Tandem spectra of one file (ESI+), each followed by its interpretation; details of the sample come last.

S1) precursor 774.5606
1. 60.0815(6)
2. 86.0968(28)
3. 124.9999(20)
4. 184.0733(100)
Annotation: Composition C42H81NO9P+; not identified further. (p = 0.95). It comes off at 204 s.
Peak assignments: m/z 60.0815 C3H10N+ | m/z 86.0968 C5H12N+ | m/z 124.9999 C2H6O4P+ | m/z 184.0733 C5H15NO4P+

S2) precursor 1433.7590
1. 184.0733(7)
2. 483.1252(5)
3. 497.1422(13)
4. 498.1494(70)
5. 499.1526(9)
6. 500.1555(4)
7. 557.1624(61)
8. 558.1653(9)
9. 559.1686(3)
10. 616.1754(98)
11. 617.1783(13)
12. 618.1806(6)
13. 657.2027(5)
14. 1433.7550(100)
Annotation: No confident match or formula. It comes off at 206 s.

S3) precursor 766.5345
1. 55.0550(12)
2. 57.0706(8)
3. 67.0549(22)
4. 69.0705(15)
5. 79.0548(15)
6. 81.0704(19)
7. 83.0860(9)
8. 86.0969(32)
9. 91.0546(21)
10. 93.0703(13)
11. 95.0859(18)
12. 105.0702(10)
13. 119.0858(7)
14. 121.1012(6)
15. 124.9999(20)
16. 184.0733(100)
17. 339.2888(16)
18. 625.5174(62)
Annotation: Composition C43H77NO8P+; not identified further. Likely class: Glycerophospholipids. (p = 0.98). It comes off at 208 s.
Peak assignments: m/z 55.0550 C4H7+ | m/z 57.0706 C4H9+ | m/z 67.0549 C5H7+ | m/z 69.0705 C5H9+ | m/z 79.0548 C6H7+ | m/z 81.0704 C6H9+ | m/z 83.0860 C6H11+ | m/z 86.0969 C5H12N+ | m/z 91.0546 C7H7+ | m/z 93.0703 C7H9+ | m/z 95.0859 C7H11+ | m/z 105.0702 C8H9+ | m/z 119.0858 C9H11+ | m/z 121.1012 C9H13+ | m/z 124.9999 C2H6O4P+ | m/z 184.0733 C5H15NO4P+ | m/z 339.2888 C21H39O3+

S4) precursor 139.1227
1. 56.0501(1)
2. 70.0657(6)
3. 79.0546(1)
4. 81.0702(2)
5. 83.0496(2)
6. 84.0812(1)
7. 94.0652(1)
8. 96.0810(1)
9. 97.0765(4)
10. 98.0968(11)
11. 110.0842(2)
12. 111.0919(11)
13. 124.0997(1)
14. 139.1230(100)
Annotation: Composition C8H15N2+; not identified further. (p = 0.99). It comes off at 211 s.
Peak assignments: m/z 56.0501 C3H6N+ (loss of C5H9N) | m/z 70.0657 C4H8N+ (loss of C4H7N) | m/z 79.0546 C6H7+ (loss of C2H8N2) | m/z 81.0702 C6H9+ (loss of C2H6N2) | m/z 84.0812 C5H10N+ (loss of C3H5N) | m/z 94.0652 C6H8N+ (loss of C2H7N) | m/z 96.0810 C6H10N+ (loss of C2H5N) | m/z 97.0765 C5H9N2+ (loss of C3H6) | m/z 98.0968 C6H12N+ (loss of C2H3N) | m/z 111.0919 C6H11N2+ (loss of C2H4) | m/z 139.1230 C8H15N2+ (precursor)

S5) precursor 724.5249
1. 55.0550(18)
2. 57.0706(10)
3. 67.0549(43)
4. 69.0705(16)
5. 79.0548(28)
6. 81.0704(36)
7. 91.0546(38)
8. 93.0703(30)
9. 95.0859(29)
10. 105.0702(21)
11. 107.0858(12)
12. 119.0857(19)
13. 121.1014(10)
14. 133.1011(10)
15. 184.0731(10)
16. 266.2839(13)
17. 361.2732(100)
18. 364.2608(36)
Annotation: Composition C41H75NO7P+; not identified further. Likely class: Glycerophospholipids. (p = 1.00). It comes off at 213 s.
Peak assignments: m/z 55.0550 C4H7+ | m/z 57.0706 C4H9+ | m/z 67.0549 C5H7+ | m/z 69.0705 C5H9+ | m/z 79.0548 C6H7+ | m/z 81.0704 C6H9+ | m/z 91.0546 C7H7+ | m/z 93.0703 C7H9+ | m/z 95.0859 C7H11+ | m/z 105.0702 C8H9+ | m/z 107.0858 C8H11+ | m/z 119.0857 C9H11+ | m/z 121.1014 C9H13+ | m/z 133.1011 C10H13+ | m/z 184.0731 C5H15NO4P+ | m/z 266.2839 C18H36N+ | m/z 361.2732 C23H37O3+ | m/z 364.2608 C18H39NO4P+

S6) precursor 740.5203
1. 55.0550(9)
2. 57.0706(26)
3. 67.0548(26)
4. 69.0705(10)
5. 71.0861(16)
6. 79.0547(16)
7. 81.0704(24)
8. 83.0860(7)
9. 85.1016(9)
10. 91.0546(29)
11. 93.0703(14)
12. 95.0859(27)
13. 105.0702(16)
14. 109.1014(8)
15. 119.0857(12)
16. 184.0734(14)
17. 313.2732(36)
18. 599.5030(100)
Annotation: Composition C41H75NO8P+; not identified further. Likely class: Glycerophospholipids. (p = 1.00). It comes off at 213 s.
Peak assignments: m/z 55.0550 C4H7+ | m/z 57.0706 C4H9+ | m/z 67.0548 C5H7+ | m/z 69.0705 C5H9+ | m/z 71.0861 C5H11+ | m/z 79.0547 C6H7+ | m/z 81.0704 C6H9+ | m/z 83.0860 C6H11+ | m/z 85.1016 C6H13+ | m/z 91.0546 C7H7+ | m/z 93.0703 C7H9+ | m/z 95.0859 C7H11+ | m/z 105.0702 C8H9+ | m/z 109.1014 C8H13+ | m/z 119.0857 C9H11+ | m/z 184.0734 C5H15NO4P+ | m/z 313.2732 C19H37O3+ | m/z 599.5030 C39H67O4+

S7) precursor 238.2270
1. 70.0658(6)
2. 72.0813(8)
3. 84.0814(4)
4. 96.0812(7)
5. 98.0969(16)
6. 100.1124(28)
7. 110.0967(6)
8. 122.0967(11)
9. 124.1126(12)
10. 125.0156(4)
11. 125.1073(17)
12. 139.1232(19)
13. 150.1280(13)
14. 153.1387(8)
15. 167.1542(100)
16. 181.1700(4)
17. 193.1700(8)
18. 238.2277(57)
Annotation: Composition C14H28N3+; not identified further. (p = 0.92). It comes off at 213 s.
Peak assignments: m/z 70.0658 C4H8N+ | m/z 72.0813 C4H10N+ | m/z 96.0812 C6H10N+ | m/z 98.0969 C6H12N+ | m/z 100.1124 C6H14N+ | m/z 110.0967 C7H12N+ | m/z 122.0967 C8H12N+ | m/z 124.1126 C8H14N+ | m/z 125.1073 C7H13N2+ | m/z 139.1232 C8H15N2+ (loss of C6H13N) | m/z 150.1280 C10H16N+ (loss of C4H12N2) | m/z 153.1387 C9H17N2+ (loss of C5H11N) | m/z 167.1542 C10H19N2+ (loss of C4H9N) | m/z 181.1700 C11H21N2+ (loss of C3H7N) | m/z 193.1700 C12H21N2+ (loss of C2H7N) | m/z 238.2277 C14H28N3+ (precursor)

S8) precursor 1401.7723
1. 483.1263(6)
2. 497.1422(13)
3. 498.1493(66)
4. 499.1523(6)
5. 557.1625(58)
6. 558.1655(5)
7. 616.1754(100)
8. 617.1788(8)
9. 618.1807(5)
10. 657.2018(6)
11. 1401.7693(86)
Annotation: Not annotated. It comes off at 215 s.

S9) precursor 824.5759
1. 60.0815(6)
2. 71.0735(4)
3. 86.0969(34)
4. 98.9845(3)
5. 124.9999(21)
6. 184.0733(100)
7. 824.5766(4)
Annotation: Lipid PC 38:5;O (C46H82NO9P, [M+H]+); chains and positions are not fixed. (p = 0.94). It comes off at 216 s.
Peak assignments: m/z 60.0815 C3H10N+ | m/z 86.0969 C5H12N+ | m/z 124.9999 C2H6O4P+ | m/z 184.0733 C5H15NO4P+ | m/z 824.5766 C46H83NO9P+ (precursor)

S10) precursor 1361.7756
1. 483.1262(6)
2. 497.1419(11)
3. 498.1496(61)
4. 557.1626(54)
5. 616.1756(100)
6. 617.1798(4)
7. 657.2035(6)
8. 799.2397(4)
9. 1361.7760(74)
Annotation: No confident match or formula. It comes off at 217 s.

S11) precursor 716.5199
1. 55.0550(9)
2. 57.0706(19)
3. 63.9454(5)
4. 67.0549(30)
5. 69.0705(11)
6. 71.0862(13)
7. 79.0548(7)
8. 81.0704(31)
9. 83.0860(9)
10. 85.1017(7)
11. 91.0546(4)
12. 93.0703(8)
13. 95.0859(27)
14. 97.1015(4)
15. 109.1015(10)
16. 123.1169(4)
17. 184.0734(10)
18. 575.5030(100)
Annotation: Composition C39H75NO8P+; not identified further. Likely class: Glycerophospholipids. (p = 1.00). It comes off at 219 s.
Peak assignments: m/z 55.0550 C4H7+ | m/z 57.0706 C4H9+ | m/z 67.0549 C5H7+ | m/z 69.0705 C5H9+ | m/z 71.0862 C5H11+ | m/z 79.0548 C6H7+ | m/z 81.0704 C6H9+ | m/z 83.0860 C6H11+ | m/z 85.1017 C6H13+ | m/z 91.0546 C7H7+ | m/z 93.0703 C7H9+ | m/z 95.0859 C7H11+ | m/z 109.1015 C8H13+ | m/z 123.1169 C9H15+ | m/z 184.0734 C5H15NO4P+ | m/z 575.5030 C37H67O4+

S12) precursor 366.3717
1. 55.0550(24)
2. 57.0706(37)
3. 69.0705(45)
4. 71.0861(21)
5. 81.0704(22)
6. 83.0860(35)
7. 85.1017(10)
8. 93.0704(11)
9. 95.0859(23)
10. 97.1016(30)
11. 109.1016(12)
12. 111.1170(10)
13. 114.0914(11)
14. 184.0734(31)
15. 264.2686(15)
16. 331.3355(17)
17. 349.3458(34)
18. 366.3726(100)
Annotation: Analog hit: FA 22:1 amide | [M+H]+ | delta +28.0313 | +C2H4. Likely C24H47NO, observed as [M+H]+. Suggests C2H4 more (chain two carbons longer, or two methyls). Treat the relationship as a lead only. It comes off at 221 s.
Peak assignments: m/z 55.0550 C4H7+ | m/z 57.0706 C4H9+ | m/z 69.0705 C5H9+ | m/z 71.0861 C5H11+ | m/z 81.0704 C6H9+ | m/z 83.0860 C6H11+ | m/z 85.1017 C6H13+ | m/z 93.0704 C7H9+ | m/z 95.0859 C7H11+ | m/z 97.1016 C7H13+ | m/z 109.1016 C8H13+ | m/z 111.1170 C8H15+ | m/z 114.0914 C6H12NO+ | m/z 331.3355 C24H43+ (loss of H2O + NH3) | m/z 349.3458 C24H45O+ (loss of NH3) | m/z 366.3726 C24H48NO+ (precursor)

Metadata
Sample origin: Golden Syrian hamster
Mass spectrometer: Q Exactive Plus
Study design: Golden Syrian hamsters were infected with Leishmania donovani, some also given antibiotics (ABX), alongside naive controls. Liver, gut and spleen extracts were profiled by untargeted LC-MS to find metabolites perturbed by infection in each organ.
Sample metadata: health: uninfected; material: spleen; method: C8 column, positive mode, Q Exactive Plus; treatment: no antibiotics
Project: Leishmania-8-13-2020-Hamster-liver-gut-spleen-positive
